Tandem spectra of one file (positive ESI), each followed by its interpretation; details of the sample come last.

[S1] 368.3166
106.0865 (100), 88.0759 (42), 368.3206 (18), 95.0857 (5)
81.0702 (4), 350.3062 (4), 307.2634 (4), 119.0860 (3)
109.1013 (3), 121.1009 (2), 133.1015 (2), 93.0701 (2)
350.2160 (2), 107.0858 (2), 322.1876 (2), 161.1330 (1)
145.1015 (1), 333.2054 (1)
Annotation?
Lipid FA 18:2 amide of diethanolamine (C22H41NO3, [M+H]+); chains and positions are not fixed. Confidence 0.96. RT 9.9 min.
Peak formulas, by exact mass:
- 81.0702 C6H9+
- 88.0759 C4H10NO+
- 95.0857 C7H11+
- 106.0865 C4H12NO2+
- 307.2634 C20H35O2+ (loss of C2H7NO)
- 350.3062 C22H40NO2+ (loss of H2O)
- 368.3206 C22H42NO3+ (precursor)

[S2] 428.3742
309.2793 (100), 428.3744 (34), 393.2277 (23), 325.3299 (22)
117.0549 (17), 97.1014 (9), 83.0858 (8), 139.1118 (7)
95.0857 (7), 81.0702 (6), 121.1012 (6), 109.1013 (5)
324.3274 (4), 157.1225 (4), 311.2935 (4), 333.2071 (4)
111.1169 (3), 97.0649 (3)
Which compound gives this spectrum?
Composition C25H50NO4+; not identified further. Confidence 0.96. RT 9.8 min.
Peak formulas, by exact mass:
- 81.0702 C6H9+
- 83.0858 C6H11+
- 95.0857 C7H11+
- 97.1014 C7H13+
- 109.1013 C8H13+
- 117.0549 C5H9O3+
- 121.1012 C9H13+
- 139.1118 C9H15O+
- 309.2793 C20H37O2+ (loss of C5H13NO2)
- 324.3274 C21H42NO+ (loss of C4H8O3)
- 428.3744 C25H50NO4+ (precursor)
Structure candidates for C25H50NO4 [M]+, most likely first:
- CCCCCCCCC=CCCCCCCCC(=O)OCC[N+](C)(CCO)CCO, p=0.10
- something else, p=0.90

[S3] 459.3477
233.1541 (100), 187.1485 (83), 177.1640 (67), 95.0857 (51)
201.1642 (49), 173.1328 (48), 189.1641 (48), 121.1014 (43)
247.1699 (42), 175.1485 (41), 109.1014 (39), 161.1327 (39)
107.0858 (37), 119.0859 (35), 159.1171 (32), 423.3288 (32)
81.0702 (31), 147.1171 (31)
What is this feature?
Likely formula C29H46O4 ([M+H]+, ion C29H47O4+). Class: Prenol lipids. Confidence 0.97. RT 9.9 min.
Peak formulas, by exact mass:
- 81.0702 C6H9+
- 95.0857 C7H11+
- 107.0858 C8H11+
- 109.1014 C8H13+
- 119.0859 C9H11+
- 121.1014 C9H13+
- 147.1171 C11H15+
- 159.1171 C12H15+
- 161.1327 C12H17+
- 173.1328 C13H17+
- 175.1485 C13H19+
- 177.1640 C13H21+
- 187.1485 C14H19+
- 189.1641 C14H21+
- 201.1642 C15H21+
- 233.1541 C15H21O2+
- 247.1699 C16H23O2+

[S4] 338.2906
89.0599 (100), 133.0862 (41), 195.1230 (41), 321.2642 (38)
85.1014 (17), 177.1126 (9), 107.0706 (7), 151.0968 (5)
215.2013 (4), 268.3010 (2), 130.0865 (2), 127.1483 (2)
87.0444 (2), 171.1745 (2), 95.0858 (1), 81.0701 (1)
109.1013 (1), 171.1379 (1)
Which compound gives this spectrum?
Likely formula C17H36O5 ([M+NH4]+, ion C17H40NO5+). Class: Organooxygen compounds. Confidence 1.00. RT 10.0 min.
Peak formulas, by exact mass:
- 85.1014 C6H13+
- 107.0706 C4H11O3+
- 151.0968 C6H15O4+ (loss of C11H25NO)
- 195.1230 C8H19O5+ (loss of C9H21N)
- 321.2642 C17H37O5+ (loss of NH3)
Structure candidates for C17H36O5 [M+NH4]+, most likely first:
- 2-[2-[2-(2-nonoxyethoxy)ethoxy]ethoxy]ethanol, CCCCCCCCCOCCOCCOCCOCCO, p=0.34
- 2-[2-[2-[2-(7-methyloctoxy)ethoxy]ethoxy]ethoxy]ethanol, CC(C)CCCCCCOCCOCCOCCOCCO, p=0.06
- something else, p=0.60

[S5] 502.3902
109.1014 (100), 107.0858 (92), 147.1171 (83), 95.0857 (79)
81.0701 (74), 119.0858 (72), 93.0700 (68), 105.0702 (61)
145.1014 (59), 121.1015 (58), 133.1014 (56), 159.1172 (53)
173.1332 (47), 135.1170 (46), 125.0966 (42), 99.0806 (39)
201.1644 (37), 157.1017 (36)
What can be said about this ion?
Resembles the [M+NH4]+ spectrum of Zizyberanalic acid (C=C(C)C1CCC2(C(=O)O)CCC3(C)C(CCC4C5(C)C(C=O)C(O)C(C)(C)C5CCC43C)C12, m/z 488.3734); the precursor differs by +CH2. So [M+NH4]+ of C31H48O4. The scaffold is a hypothesis. RT 11.4 min.
Peak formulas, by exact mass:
- 81.0701 C6H9+
- 93.0700 C7H9+
- 95.0857 C7H11+
- 105.0702 C8H9+
- 107.0858 C8H11+
- 109.1014 C8H13+
- 119.0858 C9H11+
- 121.1015 C9H13+
- 133.1014 C10H13+
- 135.1170 C10H15+
- 145.1014 C11H13+
- 147.1171 C11H15+
- 157.1017 C12H13+
- 159.1172 C12H15+
- 173.1332 C13H17+
- 201.1644 C15H21+

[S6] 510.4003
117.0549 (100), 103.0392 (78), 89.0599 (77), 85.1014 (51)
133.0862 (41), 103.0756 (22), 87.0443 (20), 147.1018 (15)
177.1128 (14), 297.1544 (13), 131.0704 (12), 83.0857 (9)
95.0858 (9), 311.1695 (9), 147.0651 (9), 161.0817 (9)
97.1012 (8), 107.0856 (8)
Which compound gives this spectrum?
Likely formula C26H52O8 ([M+NH4]+, ion C26H56NO8+). Class: Carboxylic acids and derivatives. Confidence 0.94. RT 11.2 min.
Peak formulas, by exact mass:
- 83.0857 C6H11+
- 85.1014 C6H13+
- 87.0443 C4H7O2+
- 89.0599 C4H9O2+
- 95.0858 C7H11+
- 97.1012 C7H13+
- 103.0392 C4H7O3+
- 103.0756 C5H11O2+
- 107.0856 C8H11+
- 117.0549 C5H9O3+
- 131.0704 C6H11O3+
- 133.0862 C6H13O3+
- 147.0651 C6H11O4+
- 147.1018 C7H15O3+
- 161.0817 C7H13O4+
- 177.1128 C8H17O4+
- 297.1544 C12H25O8+
Structure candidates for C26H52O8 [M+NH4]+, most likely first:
- CCCCCCCCCCCCCOCCOCCOCCOCCOCCOCC(=O)OC, p=0.52
- something else, p=0.48

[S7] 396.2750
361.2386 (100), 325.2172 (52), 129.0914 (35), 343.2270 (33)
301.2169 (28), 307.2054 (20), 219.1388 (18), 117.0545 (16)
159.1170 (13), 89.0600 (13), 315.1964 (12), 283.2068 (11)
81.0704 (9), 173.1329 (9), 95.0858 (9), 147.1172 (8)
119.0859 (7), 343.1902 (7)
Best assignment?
Tentative composition C22H38NO5+. Confidence 0.87. RT 8.6 min.
Peak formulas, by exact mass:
- 81.0704 C6H9+
- 95.0858 C7H11+
- 117.0545 C5H9O3+
- 119.0859 C9H11+
- 129.0914 C7H13O2+
- 147.1172 C11H15+
- 159.1170 C12H15+
- 173.1329 C13H17+
- 219.1388 C14H19O2+ (loss of C8H19NO3)
- 283.2068 C20H27O+ (loss of C2H11NO4)
- 301.2169 C20H29O2+ (loss of C2H9NO3)
- 307.2054 C22H27O+ (loss of H11NO4)
- 315.1964 C20H27O3+ (loss of C2H11NO2)
- 325.2172 C22H29O2+ (loss of H9NO3)
- 343.2270 C22H31O3+ (loss of 2 H2O + NH3)
- 361.2386 C22H33O4+ (loss of H2O + NH3)

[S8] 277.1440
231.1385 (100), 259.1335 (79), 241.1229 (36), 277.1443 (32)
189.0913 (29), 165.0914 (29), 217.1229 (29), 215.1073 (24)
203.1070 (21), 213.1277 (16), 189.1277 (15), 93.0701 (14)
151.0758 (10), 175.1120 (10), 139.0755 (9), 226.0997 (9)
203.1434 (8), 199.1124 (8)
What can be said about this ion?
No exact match. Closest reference: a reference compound, CC(C(=O)O)=C1CCC2(C)CCC(=O)C(C)C2C1=O ([M+H]+ 265.1434), shifted by +12.0000 (+C). That gives C16H20O4 ([M+H]+). Treat the relationship as a lead only. RT 9.1 min.
Peak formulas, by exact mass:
- 93.0701 C7H9+ (loss of C9H12O4)
- 151.0758 C9H11O2+ (loss of C7H10O2)
- 175.1120 C12H15O+ (loss of C4H6O3)
- 189.0913 C12H13O2+ (loss of C4H8O2)
- 189.1277 C13H17O+ (loss of C3H4O3)
- 203.1070 C13H15O2+ (loss of C3H6O2)
- 203.1434 C14H19O+ (loss of C2H2O3)
- 213.1277 C15H17O+ (loss of CH2O2 + H2O)
- 217.1229 C14H17O2+ (loss of C2H4O2)
- 231.1385 C15H19O2+ (loss of CH2O2)
- 241.1229 C16H17O2+ (loss of 2 H2O)
- 259.1335 C16H19O3+ (loss of H2O)
- 277.1443 C16H21O4+ (precursor)

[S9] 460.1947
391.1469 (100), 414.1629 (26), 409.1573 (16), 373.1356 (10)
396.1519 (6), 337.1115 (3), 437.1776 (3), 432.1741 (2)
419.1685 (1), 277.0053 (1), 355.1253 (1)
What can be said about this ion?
No annotation. RT 9.7 min.

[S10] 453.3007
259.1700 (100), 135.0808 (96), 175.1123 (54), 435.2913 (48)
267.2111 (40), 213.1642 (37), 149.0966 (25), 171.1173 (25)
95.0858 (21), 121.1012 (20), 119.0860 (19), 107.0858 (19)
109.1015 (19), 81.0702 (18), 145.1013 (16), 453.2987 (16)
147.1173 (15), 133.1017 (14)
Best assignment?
Composition C29H41O4+; not identified further. Confidence 0.99. RT 9.8 min.
Peak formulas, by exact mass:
- 81.0702 C6H9+
- 95.0858 C7H11+
- 107.0858 C8H11+
- 109.1015 C8H13+
- 119.0860 C9H11+
- 121.1012 C9H13+
- 133.1017 C10H13+
- 135.0808 C9H11O+
- 145.1013 C11H13+
- 147.1173 C11H15+
- 149.0966 C10H13O+
- 171.1173 C13H15+
- 175.1123 C12H15O+
- 213.1642 C16H21+
- 259.1700 C17H23O2+ (loss of C12H18O2)
- 267.2111 C20H27+ (loss of C9H14O4)
- 435.2913 C29H39O3+ (loss of H2O)
- 453.2987 C29H41O4+ (precursor)

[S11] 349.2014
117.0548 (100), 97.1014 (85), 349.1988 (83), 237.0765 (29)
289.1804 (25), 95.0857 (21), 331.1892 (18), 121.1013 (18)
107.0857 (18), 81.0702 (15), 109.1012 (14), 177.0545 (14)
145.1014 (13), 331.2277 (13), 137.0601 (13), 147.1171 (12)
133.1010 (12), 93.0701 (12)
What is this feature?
No confident match or formula. RT 9.8 min.

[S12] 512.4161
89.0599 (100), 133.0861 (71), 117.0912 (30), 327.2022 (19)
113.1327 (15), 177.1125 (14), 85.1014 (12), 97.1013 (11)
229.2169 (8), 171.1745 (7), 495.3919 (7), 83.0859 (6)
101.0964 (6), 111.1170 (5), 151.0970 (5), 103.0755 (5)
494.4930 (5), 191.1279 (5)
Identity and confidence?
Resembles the [M+NH4]+ spectrum of Polidocanol (CCCCCCCCCCCCOCCOCCOCCOCCOCCOCCOCCOCCOCCO, m/z 600.4681); the precursor differs by -C4H8O2. So [M+NH4]+ of C26H54O8. Treat the relationship as a lead only. RT 10.8 min.
Peak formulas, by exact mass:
- 83.0859 C6H11+
- 85.1014 C6H13+
- 89.0599 C4H9O2+
- 97.1013 C7H13+
- 111.1170 C8H15+
- 113.1327 C8H17+
- 117.0912 C6H13O2+
- 133.0861 C6H13O3+
- 151.0970 C6H15O4+
- 177.1125 C8H17O4+
- 327.2022 C14H31O8+ (loss of C12H27N)

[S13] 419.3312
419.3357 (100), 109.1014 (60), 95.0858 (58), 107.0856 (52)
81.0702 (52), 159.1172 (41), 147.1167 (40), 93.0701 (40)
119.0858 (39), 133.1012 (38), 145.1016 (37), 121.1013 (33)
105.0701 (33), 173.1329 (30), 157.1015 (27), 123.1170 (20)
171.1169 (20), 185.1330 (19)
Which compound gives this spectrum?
Not annotated. RT 11.4 min.

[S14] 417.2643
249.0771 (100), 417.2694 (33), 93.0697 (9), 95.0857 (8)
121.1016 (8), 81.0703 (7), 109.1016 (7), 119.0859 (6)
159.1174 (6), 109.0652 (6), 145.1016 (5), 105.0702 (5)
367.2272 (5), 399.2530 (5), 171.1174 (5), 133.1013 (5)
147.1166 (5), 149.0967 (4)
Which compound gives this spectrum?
Composition C25H37O5+; not identified further. Confidence 0.95. RT 9.5 min.
Peak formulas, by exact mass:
- 81.0703 C6H9+
- 93.0697 C7H9+
- 95.0857 C7H11+
- 105.0702 C8H9+
- 109.0652 C7H9O+
- 109.1016 C8H13+
- 119.0859 C9H11+
- 121.1016 C9H13+
- 133.1013 C10H13+
- 145.1016 C11H13+
- 147.1166 C11H15+
- 149.0967 C10H13O+
- 159.1174 C12H15+
- 171.1174 C13H15+
- 249.0771 C13H13O5+ (loss of C12H24)
- 367.2272 C24H31O3+ (loss of CH6O2)
- 399.2530 C25H35O4+ (loss of H2O)

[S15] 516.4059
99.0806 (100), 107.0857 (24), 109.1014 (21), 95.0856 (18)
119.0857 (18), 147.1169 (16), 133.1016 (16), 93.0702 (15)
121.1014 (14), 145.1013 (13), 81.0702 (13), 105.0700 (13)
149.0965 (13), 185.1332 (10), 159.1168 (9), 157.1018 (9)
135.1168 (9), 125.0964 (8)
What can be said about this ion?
Composition C32H54NO4+; not identified further. Confidence 1.00. RT 11.4 min.
Peak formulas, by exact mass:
- 81.0702 C6H9+
- 93.0702 C7H9+
- 95.0856 C7H11+
- 99.0806 C6H11O+
- 105.0700 C8H9+
- 107.0857 C8H11+
- 109.1014 C8H13+
- 119.0857 C9H11+
- 121.1014 C9H13+
- 125.0964 C8H13O+
- 133.1016 C10H13+
- 135.1168 C10H15+
- 145.1013 C11H13+
- 147.1169 C11H15+
- 149.0965 C10H13O+
- 157.1018 C12H13+
- 159.1168 C12H15+
- 185.1332 C14H17+

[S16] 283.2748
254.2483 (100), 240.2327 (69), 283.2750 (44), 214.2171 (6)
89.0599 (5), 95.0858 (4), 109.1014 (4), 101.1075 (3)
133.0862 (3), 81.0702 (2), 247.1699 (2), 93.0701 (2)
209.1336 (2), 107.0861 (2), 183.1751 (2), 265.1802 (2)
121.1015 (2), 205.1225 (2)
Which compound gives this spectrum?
Composition C17H35N2O+; not identified further. Confidence 0.94. RT 9.2 min.
Peak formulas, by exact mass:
- 214.2171 C13H28NO+ (loss of C4H7N)
- 240.2327 C15H30NO+ (loss of C2H5N)
- 254.2483 C16H32NO+ (loss of CH3N)
- 283.2750 C17H35N2O+ (precursor)

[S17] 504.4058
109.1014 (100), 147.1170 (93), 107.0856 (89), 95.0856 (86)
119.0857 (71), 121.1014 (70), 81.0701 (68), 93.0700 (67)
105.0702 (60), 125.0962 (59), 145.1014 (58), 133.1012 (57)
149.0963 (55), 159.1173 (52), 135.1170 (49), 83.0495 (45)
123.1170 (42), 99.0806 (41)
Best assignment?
Composition C31H54NO4+; not identified further. Confidence 1.00. RT 11.4 min.
Peak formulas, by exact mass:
- 81.0701 C6H9+
- 83.0495 C5H7O+
- 93.0700 C7H9+
- 95.0856 C7H11+
- 99.0806 C6H11O+
- 105.0702 C8H9+
- 107.0856 C8H11+
- 109.1014 C8H13+
- 119.0857 C9H11+
- 121.1014 C9H13+
- 123.1170 C9H15+
- 125.0962 C8H13O+
- 133.1012 C10H13+
- 135.1170 C10H15+
- 145.1014 C11H13+
- 147.1170 C11H15+
- 149.0963 C10H13O+
- 159.1173 C12H15+

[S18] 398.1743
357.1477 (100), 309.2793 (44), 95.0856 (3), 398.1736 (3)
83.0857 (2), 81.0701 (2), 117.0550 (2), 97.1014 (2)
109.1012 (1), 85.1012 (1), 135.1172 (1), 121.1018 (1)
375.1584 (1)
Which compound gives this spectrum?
Unassigned. RT 10.1 min.

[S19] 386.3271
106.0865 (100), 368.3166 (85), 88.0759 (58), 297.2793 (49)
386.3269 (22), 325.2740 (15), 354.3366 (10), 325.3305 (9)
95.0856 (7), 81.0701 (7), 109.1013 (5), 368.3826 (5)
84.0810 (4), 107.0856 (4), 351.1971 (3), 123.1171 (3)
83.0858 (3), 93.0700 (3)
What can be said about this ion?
Composition C22H44NO4+; not identified further. Confidence 1.00. RT 10.2 min.
Peak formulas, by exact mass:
- 81.0701 C6H9+
- 84.0810 C5H10N+
- 88.0759 C4H10NO+
- 95.0856 C7H11+
- 106.0865 C4H12NO2+
- 109.1013 C8H13+
- 297.2793 C19H37O2+ (loss of C3H7NO2)
- 325.2740 C20H37O3+ (loss of C2H7NO)
- 368.3166 C22H42NO3+ (loss of H2O)
- 386.3269 C22H44NO4+ (precursor)

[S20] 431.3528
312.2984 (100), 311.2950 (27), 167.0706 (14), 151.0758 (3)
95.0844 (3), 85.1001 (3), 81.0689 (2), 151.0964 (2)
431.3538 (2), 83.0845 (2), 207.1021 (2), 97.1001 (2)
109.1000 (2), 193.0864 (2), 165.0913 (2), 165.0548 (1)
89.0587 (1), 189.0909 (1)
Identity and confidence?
No annotation. RT 11.4 min.

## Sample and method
Source given for the study: environmental samples
Mass spectrometer: Q Exactive
Material: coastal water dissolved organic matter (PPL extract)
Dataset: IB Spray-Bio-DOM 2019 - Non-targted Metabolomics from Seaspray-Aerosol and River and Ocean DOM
